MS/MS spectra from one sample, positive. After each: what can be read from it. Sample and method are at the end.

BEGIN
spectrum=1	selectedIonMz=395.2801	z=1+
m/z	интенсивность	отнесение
71.0495	18	C4H7O+
85.0650	18	C5H9O+
93.0700	25	C7H9+
99.0442	29	C5H7O2+
107.0857	29	C8H11+
109.1012	20	C8H13+
125.0962	100
127.1117	36	C8H15O+
149.0963	24	C10H13O+
155.1067	25	C9H15O2+
165.1276	20	C11H17O+
189.1274	24	C13H17O+
221.1538	18	C14H21O2+
359.2582	22	C23H35O3+ loss of 2 H2O
END
The ion is C23H39O5+. Another ion of the same compound would help confirm this. tR 4.5 min.

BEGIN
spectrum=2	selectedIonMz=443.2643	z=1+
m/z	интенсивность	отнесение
59.0497	33	C3H7O+
71.0495	40	C4H7O+
85.0286	49	C4H5O2+
93.0700	36	C7H9+
97.1013	65	C7H13+
99.0442	37	C5H7O2+
107.0856	43	C8H11+
125.0962	100
135.1169	54	C10H15+
153.1276	36	C10H17O+
189.1122	53	C9H17O4+
227.1279	85	C12H19O4+
425.2541	42	C23H37O7+ loss of H2O
443.2676	31	precursor
END
The ion is C23H39O8+. Possibly formed in the source. tR 4.5 min.

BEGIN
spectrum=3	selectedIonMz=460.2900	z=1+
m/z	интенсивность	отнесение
71.0495	46	C4H7O+
85.0286	33	C4H5O2+
95.0856	25	C7H11+
97.1012	31	C7H13+
99.0441	40	C5H7O2+
107.0856	39	C8H11+
109.1013	26	C8H13+
125.0962	67
133.1011	27
189.1123	35	C9H17O4+
227.1279	100	C12H19O4+
255.1586	32	C14H23O4+
280.2627	29	C18H34NO+
425.2541	74	C23H37O7+ loss of H2O + NH3
END
Tentative composition C23H42NO8+. tR 4.5 min.

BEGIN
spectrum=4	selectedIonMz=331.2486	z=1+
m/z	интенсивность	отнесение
81.0701	54	C6H9+
85.1013	62	C6H13+
93.0700	39	C7H9+
95.0856	82	C7H11+
107.0855	42	C8H11+
109.1013	39	C8H13+
113.0962	100	C7H13O+
121.1012	60
125.0962	62
139.1117	40	C9H15O+
185.1172	36	C10H17O3+
211.1326	36
277.2160	86	C18H29O2+ loss of 3 H2O
295.2260	92	C18H31O3+ loss of 2 H2O
END
Ion C18H35O5+, likely [M+H]+ of C18H34O5; structure open. tR 4.5 min.

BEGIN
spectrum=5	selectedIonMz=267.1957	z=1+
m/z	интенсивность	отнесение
71.0495	22	C4H7O+
81.0701	42	C6H9+
93.0700	29	C7H9+
95.0856	45	C7H11+
99.0443	23
105.0699	22	C8H9+
107.0855	28	C8H11+
109.0649	31	C7H9O+
121.1013	27
123.0806	41
209.1177	37
249.1482	36
249.1850	100	C16H25O2+ loss of H2O
267.1953	93	precursor
END
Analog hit: FA 18:3;O2 | [M+H-H2O]+ | delta -26.0157 | -C2H2. Ion formula C16H27O3+. Treat the relationship as a lead only. tR 4.6 min.

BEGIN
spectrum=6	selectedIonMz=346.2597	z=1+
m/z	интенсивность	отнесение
81.0701	11	C6H9+
83.0857	10	C6H11+
95.0856	10	C7H11+
97.1012	11	C7H13+
99.0805	10	C6H11O+
109.1012	10	C8H13+
125.0961	16
127.1120	10	C8H15O+
155.1067	14	C9H15O2+
163.1119	18	C11H15O+
189.1123	12	C9H17O4+
275.2003	20	C18H27O2+ loss of H9NO3
293.2107	100	C18H29O3+ loss of 2 H2O + NH3
311.2213	46	C18H31O4+ loss of H2O + NH3
END
Ion C18H36NO5+, likely [M+NH4]+ of C18H32O5; structure open. tR 4.6 min.

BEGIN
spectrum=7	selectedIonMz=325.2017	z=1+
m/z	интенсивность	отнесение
71.0859	96
81.0701	50	C6H9+
93.0701	49	C7H9+
95.0856	71	C7H11+
99.0806	100
107.0856	40	C8H11+
109.1013	48	C8H13+
119.0857	37	C9H11+
123.0806	39
125.0963	46
191.1068	84	C12H15O2+
261.1852	42	C17H25O2+ loss of CH2O2 + H2O
289.1795	70	C18H25O3+ loss of 2 H2O
307.1902	57	C18H27O4+ loss of H2O
END
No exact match. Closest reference: FA 18:2;O3 ([M+H-2H2O]+ 293.2111), shifted by +31.9898 (+O2). Ion formula C18H29O5+. The formula is firmer than the structure. tR 4.6 min.

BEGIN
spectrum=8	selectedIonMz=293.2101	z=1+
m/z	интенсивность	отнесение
69.0703	49	C5H9+
71.0859	53	C5H11+
81.0701	53	C6H9+
93.0700	52	C7H9+
95.0492	53	C6H7O+
95.0856	66	C7H11+
99.0805	50	C6H11O+
107.0492	47	C7H7O+
107.0856	53	C8H11+
151.1119	81	C10H15O+
163.1119	76	C11H15O+
177.1274	53	C12H17O+
275.2001	100	C18H27O2+ loss of H2O
293.2101	91	precursor
END
The ion is C18H29O3+. tR 4.6 min.

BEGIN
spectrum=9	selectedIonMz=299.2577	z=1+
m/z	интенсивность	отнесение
55.0548	37	C4H7+
67.0546	37	C5H7+
69.0703	86	C5H9+
71.0859	58	C5H11+
81.0701	58	C6H9+
83.0857	92	C6H11+
93.0700	37	C7H9+
95.0856	71	C7H11+
97.1013	100	C7H13+
99.0805	53	C6H11O+
109.1013	52	C8H13+
111.1170	37	C8H15+
121.1013	37
145.1013	62	C11H13+
END
The ion is C18H35O3+. tR 4.6 min.

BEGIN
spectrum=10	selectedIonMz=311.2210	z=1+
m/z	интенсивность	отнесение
71.0495	44	C4H7O+
81.0701	55	C6H9+
93.0700	53	C7H9+
95.0856	78	C7H11+
99.0441	100	C5H7O2+
99.0805	45	C6H11O+
107.0856	48	C8H11+
109.1013	61	C8H13+
125.0961	42
127.1119	91	C8H15O+
133.1013	47
155.1068	94	C9H15O2+
275.2000	65	C18H27O2+ loss of 2 H2O
293.2109	61	C18H29O3+ loss of H2O
END
The ion is C18H31O4+. tR 4.6 min.

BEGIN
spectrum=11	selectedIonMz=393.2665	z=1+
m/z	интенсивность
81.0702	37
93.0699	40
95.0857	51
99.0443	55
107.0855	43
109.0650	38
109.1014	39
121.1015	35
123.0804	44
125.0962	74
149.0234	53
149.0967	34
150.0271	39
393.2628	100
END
Unknown. tR 4.7 min.

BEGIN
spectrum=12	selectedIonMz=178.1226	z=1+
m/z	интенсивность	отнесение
58.0657	18	C3H8N+
59.0735	2
91.0543	11	C7H7+ loss of C4H9NO
93.0701	1
119.0493	48	C8H7O+ loss of C3H9N
120.0525	1
133.1010	1
147.0441	1
149.0235	11
150.0270	2
161.0600	1
178.1228	100	precursor
END
The ion is C11H16NO+. tR 4.7 min.
Possible structures for C11H16NO [M]+ (probability): 30% (3-formylphenyl)methyl-trimethylazanium, C[N+](C)(C)Cc1cccc(C=O)c1 | 27% (2-formylphenyl)methyl-trimethylazanium, C[N+](C)(C)Cc1ccccc1C=O | 16% trimethyl(phenacyl)azanium, C[N+](C)(C)CC(=O)c1ccccc1 | 4% (4-formylphenyl)methyl-trimethylazanium, C[N+](C)(C)Cc1ccc(C=O)cc1 | 23% something else

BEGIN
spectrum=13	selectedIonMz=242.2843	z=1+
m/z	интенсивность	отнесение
57.0704	18	C4H9+
71.0859	23	C5H11+
130.1591	10	C8H20N+
242.2844	100	precursor
END
The ion is C16H36N+. tR 4.7 min.

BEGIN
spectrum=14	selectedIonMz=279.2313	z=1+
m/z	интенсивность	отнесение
57.0704	42	C4H9+
67.0546	67	C5H7+
69.0703	30	C5H9+
79.0545	24	C6H7+
81.0701	100	C6H9+
93.0699	48	C7H9+
95.0856	94	C7H11+
107.0856	44	C8H11+
109.1012	54	C8H13+
121.1012	46
123.1169	28	C9H15+
135.1168	32	C10H15+
261.2213	28	C18H29O+ loss of H2O
279.2318	90	precursor
END
The ion is C18H31O2+. tR 4.9 min.

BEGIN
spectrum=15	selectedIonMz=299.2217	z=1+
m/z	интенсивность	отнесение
67.0546	7
69.0703	6
71.0859	17
81.0701	9	C6H9+
83.0857	7	C6H11+
93.0700	7	C7H9+
95.0856	12	C7H11+
97.1013	6	C7H13+
99.0805	15	C6H11O+
109.1013	10	C8H13+
137.0962	8	C9H13O+
151.1120	21	C10H15O+
263.2006	48	C17H27O2+ loss of 2 H2O
281.2109	100	C17H29O3+ loss of H2O
END
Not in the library, but it fragments like FA 18:2;O offset by +1.9793 = +O -CH2. Likely C17H30O4, observed as [M+H]+. The scaffold is a hypothesis. tR 4.9 min.

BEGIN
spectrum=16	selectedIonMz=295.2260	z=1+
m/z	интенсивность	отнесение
57.0704	44	C4H9+
67.0546	58	C5H7+
69.0703	38	C5H9+
71.0859	47	C5H11+
81.0701	65	C6H9+
83.0857	39	C6H11+
93.0700	57	C7H9+
95.0856	63	C7H11+
107.0856	41	C8H11+
109.1013	43	C8H13+
121.1012	43
133.1012	42
277.2156	100	C18H29O2+ loss of H2O
295.2258	71	precursor
END
The ion is C18H31O3+. tR 4.9 min.

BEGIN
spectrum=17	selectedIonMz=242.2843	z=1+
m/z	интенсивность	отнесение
57.0704	34	C4H9+
69.0703	7	C5H9+
71.0859	63	C5H11+
81.0701	13
83.0857	10	C6H11+
85.1014	15	C6H13+
95.0856	17
97.1013	11	C7H13+
99.0805	44
109.1013	16
123.1168	11
133.1012	7
189.1639	16
242.2844	100	precursor
END
The ion is C16H36N+. tR 4.9 min.

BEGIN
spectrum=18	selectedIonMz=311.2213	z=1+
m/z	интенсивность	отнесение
67.0546	28	C5H7+
71.0859	36	C5H11+
81.0701	41	C6H9+
93.0701	32	C7H9+
95.0856	84	C7H11+
99.0805	31	C6H11O+
109.1013	41	C8H13+
123.0805	28
133.1012	28
137.0962	36	C9H13O+
151.1119	35	C10H15O+
155.1068	67	C9H15O2+
275.2002	44	C18H27O2+ loss of 2 H2O
293.2108	100	C18H29O3+ loss of H2O
END
The ion is C18H31O4+. tR 5.0 min.

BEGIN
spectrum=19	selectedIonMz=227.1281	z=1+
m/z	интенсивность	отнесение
55.0548	15	C4H7+
67.0547	16	C5H7+
69.0703	10	C5H9+
81.0701	11	C6H9+
83.0858	15	C6H11+
93.0701	9	C7H9+
97.1013	44	C7H13+
107.0856	19	C8H11+
109.1013	23	C8H13+
123.0805	8
125.0962	56
151.1121	9	C10H15O+ loss of C2H4O3
189.1123	32	C9H17O4+ loss of C3H2
227.1280	100	precursor
END
The ion is C12H19O4+. Possibly formed in the source. tR 5.0 min.

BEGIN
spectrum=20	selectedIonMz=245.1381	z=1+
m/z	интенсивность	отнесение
55.0548	22	C4H7+
57.0340	14	C3H5O+
67.0546	15	C5H7+
79.0545	9	C6H7+
81.0701	9	C6H9+
83.0857	26	C6H11+
97.1013	83	C7H13+
107.0856	21	C8H11+
125.0962	100
135.0805	11
171.1019	14	C9H15O3+ loss of C3H6O2
189.1122	82	C9H17O4+ loss of C3H4O
227.1277	12	C12H19O4+ loss of H2O
245.1381	83	precursor
END
The ion is C12H21O5+. tR 5.0 min.

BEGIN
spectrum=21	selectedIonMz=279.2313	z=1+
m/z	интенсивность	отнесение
57.0704	60	C4H9+
67.0546	55	C5H7+
69.0702	40	C5H9+
71.0859	57	C5H11+
81.0701	100	C6H9+
93.0700	52	C7H9+
95.0856	92	C7H11+
107.0856	50	C8H11+
109.1013	52	C8H13+
121.1013	55
123.1169	37	C9H15+
135.1169	31	C10H15+
141.1274	36	C9H17O+
279.2315	47	precursor
END
The ion is C18H31O2+. tR 5.1 min.

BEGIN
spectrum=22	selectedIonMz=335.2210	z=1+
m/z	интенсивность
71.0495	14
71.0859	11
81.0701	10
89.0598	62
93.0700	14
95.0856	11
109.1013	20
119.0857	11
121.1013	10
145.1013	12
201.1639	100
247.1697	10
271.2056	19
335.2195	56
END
No confident match or formula. tR 5.1 min.

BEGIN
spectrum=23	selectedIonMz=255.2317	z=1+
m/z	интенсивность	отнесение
57.0704	97	C4H9+
69.0703	98	C5H9+
71.0859	79	C5H11+
81.0701	72	C6H9+
83.0857	100	C6H11+
85.1013	42	C6H13+
95.0856	64	C7H11+
97.0649	42	C6H9O+
97.1013	79	C7H13+
107.0856	48	C8H11+
121.1013	60
135.1169	72	C10H15+
149.1326	57
219.2110	65	C16H27+ loss of 2 H2O
END
The ion is C16H31O2+. tR 5.1 min.

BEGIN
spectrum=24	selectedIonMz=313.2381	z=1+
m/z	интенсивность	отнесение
57.0704	70	C4H9+
67.0546	44	C5H7+
69.0703	45	C5H9+
71.0859	52	C5H11+
81.0701	83	C6H9+
83.0857	45	C6H11+
93.0700	50	C7H9+
95.0856	100	C7H11+
97.1013	44	C7H13+
109.1013	53	C8H13+
141.1274	51	C9H17O+
267.1740	66
277.2160	45	C18H29O2+ loss of 2 H2O
285.1848	51
END
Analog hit: 8-hydroxy-8-(3-octyloxiran-2-yl)octanoic acid | CCCCCCCCC1OC1C(O)CCCCCCC(=O)O | [M+H-H2O]+ | delta +15.9949 | +O. That gives C18H33O4+. The formula is firmer than the structure. tR 5.2 min.

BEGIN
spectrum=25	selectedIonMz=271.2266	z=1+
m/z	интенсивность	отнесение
57.0704	56	C4H9+
69.0703	82	C5H9+
71.0859	53	C5H11+
81.0701	74	C6H9+
83.0857	73	C6H11+
85.1013	79	C6H13+
95.0856	100	C7H11+
97.1013	76	C7H13+
99.0805	58	C6H11O+
109.1013	70	C8H13+
113.0962	89	C7H13O+
123.1169	45	C9H15+
217.1955	57	C16H25+ loss of 3 H2O
271.2270	68	precursor
END
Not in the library, but it fragments like FA 18:2;O offset by -26.0157 = -C2H2. That gives C16H30O3 ([M+H]+). Reads as C2H2 fewer. Treat the relationship as a lead only. tR 5.2 min.

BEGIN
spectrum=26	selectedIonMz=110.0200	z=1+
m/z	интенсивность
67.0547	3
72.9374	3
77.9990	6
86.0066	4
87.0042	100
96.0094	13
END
Unassigned. tR 5.2 min.

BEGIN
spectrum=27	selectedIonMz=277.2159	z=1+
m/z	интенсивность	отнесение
67.0546	36	C5H7+
71.0859	65	C5H11+
79.0545	47	C6H7+
81.0701	63	C6H9+
93.0700	100	C7H9+
95.0856	49	C7H11+
99.0805	43	C6H11O+
107.0856	64	C8H11+
119.0856	26	C9H11+
121.1013	64
135.1169	74	C10H15+
149.1327	32	C11H17+
179.1431	68	C12H19O+ loss of C6H10O
277.2159	89	precursor
END
The ion is C18H29O2+. tR 5.3 min.

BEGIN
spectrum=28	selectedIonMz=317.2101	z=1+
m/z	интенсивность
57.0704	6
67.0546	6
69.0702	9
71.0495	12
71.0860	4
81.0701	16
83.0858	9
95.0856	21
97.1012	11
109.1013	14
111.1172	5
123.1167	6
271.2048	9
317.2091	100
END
No confident match or formula. tR 5.3 min.

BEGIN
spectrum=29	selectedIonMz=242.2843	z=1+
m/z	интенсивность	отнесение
57.0704	39	C4H9+
58.0737	1
69.0702	1
71.0859	29	C5H11+
85.1014	19	C6H13+
95.0856	1
99.1169	1
242.2844	100	precursor
END
The ion is C16H36N+. tR 5.3 min.

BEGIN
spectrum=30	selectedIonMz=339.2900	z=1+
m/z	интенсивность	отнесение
57.0704	32	C4H9+
67.0546	44	C5H7+
69.0703	38	C5H9+
71.0495	37	C4H7O+
81.0701	79	C6H9+
83.0857	33	C6H11+
93.0700	28	C7H9+
95.0856	93	C7H11+
97.0648	42	C6H9O+
109.1012	49	C8H13+
121.1013	35
135.1168	29	C10H15+
321.2787	94	C21H37O2+ loss of H2O
339.2899	100	precursor
END
The ion is C21H39O3+. tR 5.3 min.

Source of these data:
Species: Homo sapiens
MS platform: Q Exactive
Extract: ethanol-water (9:1)
Material: arm skin
Clinical group: healthy
Method: C18 positive ESI, Q Exactive
Data set: Amerindians UrbanizationGradient
